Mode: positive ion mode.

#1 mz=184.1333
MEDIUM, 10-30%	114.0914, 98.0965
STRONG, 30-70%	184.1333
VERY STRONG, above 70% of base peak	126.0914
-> Composition C10H18NO2+; not identified further. Confidence 1.00. tR 248 s.
Peaks: m/z 184.1333 C10H18NO2+ (precursor) | m/z 126.0914 C7H12NO+ (C3H6O lost) | m/z 114.0914 C6H12NO+ (C4H6O lost) | m/z 98.0965 C6H12N+ (C4H6O2 lost)

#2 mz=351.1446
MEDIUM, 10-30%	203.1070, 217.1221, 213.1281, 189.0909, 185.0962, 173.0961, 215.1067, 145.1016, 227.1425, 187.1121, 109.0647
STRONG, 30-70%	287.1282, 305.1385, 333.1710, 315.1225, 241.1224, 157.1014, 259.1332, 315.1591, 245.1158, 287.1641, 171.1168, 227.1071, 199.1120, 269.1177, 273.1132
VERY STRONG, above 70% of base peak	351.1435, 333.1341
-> Composition C18H23O7+; not identified further. Confidence 1.00. tR 310 s.
Peaks: m/z 351.1435 C18H23O7+ (precursor) | m/z 333.1341 C18H21O6+ (H2O lost) | m/z 315.1225 C18H19O5+ (2 H2O lost) | m/z 305.1385 C17H21O5+ (CH2O2 lost) | m/z 287.1282 C17H19O4+ (CH2O2 + H2O lost) | m/z 273.1132 C16H17O4+ (C2H6O3 lost) | m/z 269.1177 C17H17O3+ (CH6O4 lost) | m/z 259.1332 C16H19O3+ (C2H4O4 lost) | m/z 241.1224 C16H17O2+ | m/z 227.1425 C16H19O+ | m/z 227.1071 C15H15O2+ | m/z 217.1221 C14H17O2+ | m/z 215.1067 C14H15O2+ | m/z 213.1281 C15H17O+ | m/z 203.1070 C13H15O2+ | m/z 199.1120 C14H15O+ | m/z 189.0909 C12H13O2+ | m/z 187.1121 C13H15O+ | m/z 185.0962 C13H13O+ | m/z 173.0961 C12H13O+ | m/z 171.1168 C13H15+ | m/z 157.1014 C12H13+ | m/z 145.1016 C11H13+ | m/z 109.0647 C7H9O+

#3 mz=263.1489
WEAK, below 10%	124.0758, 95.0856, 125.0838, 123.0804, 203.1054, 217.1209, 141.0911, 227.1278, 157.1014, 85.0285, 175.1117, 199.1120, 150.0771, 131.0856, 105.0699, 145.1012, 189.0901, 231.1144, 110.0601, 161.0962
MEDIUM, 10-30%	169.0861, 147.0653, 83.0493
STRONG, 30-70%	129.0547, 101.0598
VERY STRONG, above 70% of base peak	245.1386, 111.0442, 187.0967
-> Likely formula C12H22O6 ([M+H]+, ion C12H23O6+). Likely class: Fatty Acyls. Confidence 0.99. tR 279 s.
Peaks: m/z 245.1386 C12H21O5+ (H2O lost) | m/z 187.0967 C9H15O4+ (C3H8O2 lost) | m/z 169.0861 C9H13O3+ (C3H10O3 lost) | m/z 147.0653 C6H11O4+ | m/z 141.0911 C8H13O2+ | m/z 129.0547 C6H9O3+ | m/z 123.0804 C8H11O+ | m/z 111.0442 C6H7O2+ | m/z 101.0598 C5H9O2+ | m/z 95.0856 C7H11+ | m/z 83.0493 C5H7O+

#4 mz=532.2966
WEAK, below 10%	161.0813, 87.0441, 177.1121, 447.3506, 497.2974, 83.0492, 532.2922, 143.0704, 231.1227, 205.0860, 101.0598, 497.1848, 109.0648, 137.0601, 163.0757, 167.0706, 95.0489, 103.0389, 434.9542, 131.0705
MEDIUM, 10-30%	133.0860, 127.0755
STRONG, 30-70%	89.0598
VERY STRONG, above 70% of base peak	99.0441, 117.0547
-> Likely formula C22H42O13 ([M+NH4]+, ion C22H46NO13+). Likely class: Carboxylic acids and derivatives. Confidence 0.90. tR 308 s.
Structure candidates for C22H42O13 [M+NH4]+, most likely first: O=C(O)CCOCCOCCOCCOCCOCCOCCOCCOCCOCCC(=O)O 0.38 | something else 0.62
Peaks: m/z 532.2922 C22H46NO13+ (precursor) | m/z 177.1121 C8H17O4+ | m/z 161.0813 C7H13O4+ | m/z 133.0860 C6H13O3+ | m/z 127.0755 C7H11O2+ | m/z 117.0547 C5H9O3+ | m/z 99.0441 C5H7O2+ | m/z 89.0598 C4H9O2+ | m/z 87.0441 C4H7O2+

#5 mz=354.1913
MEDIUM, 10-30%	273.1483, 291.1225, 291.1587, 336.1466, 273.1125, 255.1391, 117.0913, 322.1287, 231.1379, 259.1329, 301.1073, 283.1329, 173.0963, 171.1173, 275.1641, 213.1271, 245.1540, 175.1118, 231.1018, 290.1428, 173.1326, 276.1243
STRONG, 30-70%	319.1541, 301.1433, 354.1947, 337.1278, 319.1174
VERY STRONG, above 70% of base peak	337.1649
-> Composition C18H28NO6+; not identified further. Confidence 1.00. tR 321 s.
Peaks: m/z 354.1947 C18H28NO6+ (precursor) | m/z 337.1649 C18H25O6+ (NH3 lost) | m/z 319.1541 C18H23O5+ (H2O + NH3 lost) | m/z 301.1433 C18H21O4+ (2 H2O + NH3 lost) | m/z 291.1587 C17H23O4+ (CH5NO2 lost) | m/z 291.1225 C16H19O5+ (C2H9NO lost) | m/z 283.1329 C18H19O3+ (H9NO3 lost) | m/z 275.1641 C17H23O3+ (CH5NO3 lost) | m/z 273.1483 C17H21O3+ (CH7NO3 lost) | m/z 273.1125 C16H17O4+ (C2H11NO2 lost) | m/z 259.1329 C16H19O3+ (C2H9NO3 lost) | m/z 255.1391 C17H19O2+ (CH9NO4 lost) | m/z 245.1540 C16H21O2+ | m/z 231.1379 C15H19O2+ | m/z 213.1271 C15H17O+ | m/z 175.1118 C12H15O+ | m/z 173.1326 C13H17+ | m/z 173.0963 C12H13O+ | m/z 171.1173 C13H15+ | m/z 117.0913 C6H13O2+

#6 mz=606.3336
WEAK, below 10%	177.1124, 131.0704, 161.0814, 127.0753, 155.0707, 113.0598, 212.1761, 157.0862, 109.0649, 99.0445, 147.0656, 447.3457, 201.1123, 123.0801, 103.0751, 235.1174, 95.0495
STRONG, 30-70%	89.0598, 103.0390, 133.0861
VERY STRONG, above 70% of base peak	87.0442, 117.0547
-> Likely formula C25H48O15 ([M+NH4]+, ion C25H52NO15+). Confidence 0.95. tR 314 s.
Peaks: m/z 177.1124 C8H17O4+ | m/z 161.0814 C7H13O4+ | m/z 133.0861 C6H13O3+ | m/z 131.0704 C6H11O3+ | m/z 127.0753 C7H11O2+ | m/z 117.0547 C5H9O3+ | m/z 103.0390 C4H7O3+ | m/z 89.0598 C4H9O2+ | m/z 87.0442 C4H7O2+

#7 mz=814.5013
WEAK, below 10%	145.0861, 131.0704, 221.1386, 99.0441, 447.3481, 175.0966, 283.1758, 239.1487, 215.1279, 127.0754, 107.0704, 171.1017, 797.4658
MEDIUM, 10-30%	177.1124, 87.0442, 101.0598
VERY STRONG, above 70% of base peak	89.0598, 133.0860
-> Likely formula C35H72O19 ([M+NH4]+, ion C35H76NO19+). Confidence 0.90. tR 292 s.
Structure candidates for C35H72O19 [M+NH4]+, most likely first: OCCOCCOCCOCCOCCOCCOCCOCCOCCOCCOCCOCCOCCOCCOCCOCCOCC(O)CO (in silico) 0.08 | OCCOCCOCCOCCOCC(COCCOCCOCCO)(COCCOCCOCCOCCO)COCCOCCOCCOCCO 0.05 | something else 0.87
Peaks: m/z 177.1124 C8H17O4+ | m/z 145.0861 C7H13O3+ | m/z 133.0860 C6H13O3+ | m/z 131.0704 C6H11O3+ | m/z 101.0598 C5H9O2+ | m/z 89.0598 C4H9O2+ | m/z 87.0442 C4H7O2+

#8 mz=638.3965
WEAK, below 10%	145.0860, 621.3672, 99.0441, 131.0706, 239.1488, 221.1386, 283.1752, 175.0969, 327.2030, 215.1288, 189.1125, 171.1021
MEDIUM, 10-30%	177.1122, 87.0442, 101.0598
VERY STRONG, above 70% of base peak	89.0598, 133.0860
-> Likely formula C27H56O15 ([M+NH4]+, ion C27H60NO15+). Likely class: Glycerolipids. Confidence 0.96. tR 262 s.
Structure candidates for C27H56O15 [M+NH4]+, most likely first: OCCOCCOCCOCCOCCOCCOCCOCCOCCOCCOCCOCOCCOCCO 0.11 | OCCOCCOCCOCCOCCOCCOCC(O)COCCOCCOCCOCCOCCOCCO (in silico) 0.10 | something else 0.79
Peaks: m/z 283.1752 C12H27O7+ | m/z 239.1488 C10H23O6+ | m/z 221.1386 C10H21O5+ | m/z 177.1122 C8H17O4+ | m/z 145.0860 C7H13O3+ | m/z 133.0860 C6H13O3+ | m/z 131.0706 C6H11O3+ | m/z 101.0598 C5H9O2+ | m/z 99.0441 C5H7O2+ | m/z 89.0598 C4H9O2+ | m/z 87.0442 C4H7O2+

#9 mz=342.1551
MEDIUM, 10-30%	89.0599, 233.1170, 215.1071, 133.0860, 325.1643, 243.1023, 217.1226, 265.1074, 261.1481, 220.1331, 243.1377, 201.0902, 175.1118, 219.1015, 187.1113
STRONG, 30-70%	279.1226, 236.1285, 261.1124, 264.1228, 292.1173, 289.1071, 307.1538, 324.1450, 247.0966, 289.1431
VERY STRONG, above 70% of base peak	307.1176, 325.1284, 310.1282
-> Composition C16H24NO7+; not identified further. Confidence 1.00. tR 263 s.
Peaks: m/z 325.1284 C16H21O7+ (NH3 lost) | m/z 324.1450 C16H22NO6+ (H2O lost) | m/z 310.1282 C15H20NO6+ (CH4O lost) | m/z 307.1176 C16H19O6+ (H2O + NH3 lost) | m/z 292.1173 C15H18NO5+ (CH6O2 lost) | m/z 289.1071 C16H17O5+ (2 H2O + NH3 lost) | m/z 279.1226 C15H19O5+ (CH5NO2 lost) | m/z 265.1074 C14H17O5+ (C2H7NO2 lost) | m/z 264.1228 C14H18NO4+ (C2H6O3 lost) | m/z 261.1124 C15H17O4+ (CH7NO3 lost) | m/z 247.0966 C14H15O4+ (C2H9NO3 lost) | m/z 243.1023 C15H15O3+ (CH9NO4 lost) | m/z 236.1285 C13H18NO3+ | m/z 233.1170 C14H17O3+ | m/z 220.1331 C13H18NO2+ | m/z 219.1015 C13H15O3+ | m/z 217.1226 C14H17O2+ | m/z 215.1071 C14H15O2+ | m/z 201.0902 C13H13O2+ | m/z 187.1113 C13H15O+ | m/z 175.1118 C12H15O+ | m/z 133.0860 C6H13O3+ | m/z 89.0599 C4H9O2+

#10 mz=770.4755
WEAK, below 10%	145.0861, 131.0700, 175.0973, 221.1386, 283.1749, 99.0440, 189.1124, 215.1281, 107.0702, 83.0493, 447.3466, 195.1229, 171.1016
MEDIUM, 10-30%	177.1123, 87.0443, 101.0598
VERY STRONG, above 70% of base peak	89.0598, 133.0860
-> Likely formula C33H68O18 ([M+NH4]+, ion C33H72NO18+). Confidence 0.90. tR 285 s.
Structure candidates for C33H68O18 [M+NH4]+, most likely first: OCCOCCOCCOCCOCCOCC(COCCOCCOCCOCCOCCO)OCCOCCOCCOCCOCCO 0.13 | something else 0.87
Peaks: m/z 177.1123 C8H17O4+ | m/z 145.0861 C7H13O3+ | m/z 133.0860 C6H13O3+ | m/z 131.0700 C6H11O3+ | m/z 101.0598 C5H9O2+ | m/z 89.0598 C4H9O2+ | m/z 87.0443 C4H7O2+

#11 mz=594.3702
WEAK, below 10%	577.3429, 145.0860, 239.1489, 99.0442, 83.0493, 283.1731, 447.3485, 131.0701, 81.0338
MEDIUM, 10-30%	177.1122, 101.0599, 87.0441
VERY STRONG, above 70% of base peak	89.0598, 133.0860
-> Likely formula C25H52O14 ([M+NH4]+, ion C25H56NO14+). Likely class: Glycerolipids. Confidence 0.96. tR 253 s.
Structure candidates for C25H52O14 [M+NH4]+, most likely first: OCCOCCOCCOCCOCCOCCOCC(O)COCCOCCOCCOCCOCCO (in silico) 0.07 | OCCOCCOCCOCCOCCOCCOCCOCCOCCOCCOCCOCC(O)CO (in silico) 0.05 | COC(O)COCCOCCOCCOCCOCCOCCOCCOCCOCCOCCOCCO 0.04 | OCCOCCOCCOCCOCCOCCOCCOCC(O)COCCOCCOCCOCCO (in silico) 0.03 | something else 0.81
Peaks: m/z 577.3429 C25H53O14+ (NH3 lost) | m/z 239.1489 C10H23O6+ | m/z 177.1122 C8H17O4+ | m/z 145.0860 C7H13O3+ | m/z 133.0860 C6H13O3+ | m/z 101.0599 C5H9O2+ | m/z 99.0442 C5H7O2+ | m/z 89.0598 C4H9O2+ | m/z 87.0441 C4H7O2+

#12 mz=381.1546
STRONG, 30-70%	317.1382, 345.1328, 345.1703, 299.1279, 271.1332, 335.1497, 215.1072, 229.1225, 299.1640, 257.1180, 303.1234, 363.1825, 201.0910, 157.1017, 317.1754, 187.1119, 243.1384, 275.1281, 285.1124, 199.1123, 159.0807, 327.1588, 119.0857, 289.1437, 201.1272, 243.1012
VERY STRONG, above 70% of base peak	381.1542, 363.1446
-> Composition C19H25O8+; not identified further. Confidence 1.00. tR 318 s.
Peaks: m/z 381.1542 C19H25O8+ (precursor) | m/z 363.1446 C19H23O7+ (H2O lost) | m/z 345.1328 C19H21O6+ (2 H2O lost) | m/z 335.1497 C18H23O6+ (CH2O2 lost) | m/z 317.1382 C18H21O5+ (CH2O2 + H2O lost) | m/z 303.1234 C17H19O5+ (C2H6O3 lost) | m/z 299.1279 C18H19O4+ (CH6O4 lost) | m/z 289.1437 C17H21O4+ (C2H4O4 lost) | m/z 285.1124 C17H17O4+ (C2H8O4 lost) | m/z 275.1281 C16H19O4+ | m/z 271.1332 C17H19O3+ | m/z 257.1180 C16H17O3+ | m/z 243.1384 C16H19O2+ | m/z 243.1012 C15H15O3+ | m/z 229.1225 C15H17O2+ | m/z 215.1072 C14H15O2+ | m/z 201.1272 C14H17O+ | m/z 201.0910 C13H13O2+ | m/z 199.1123 C14H15O+ | m/z 187.1119 C13H15O+ | m/z 159.0807 C11H11O+ | m/z 157.1017 C12H13+ | m/z 119.0857 C9H11+

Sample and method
Source given for the study: environmental samples
Mass spectrometer: Q Exactive
Sample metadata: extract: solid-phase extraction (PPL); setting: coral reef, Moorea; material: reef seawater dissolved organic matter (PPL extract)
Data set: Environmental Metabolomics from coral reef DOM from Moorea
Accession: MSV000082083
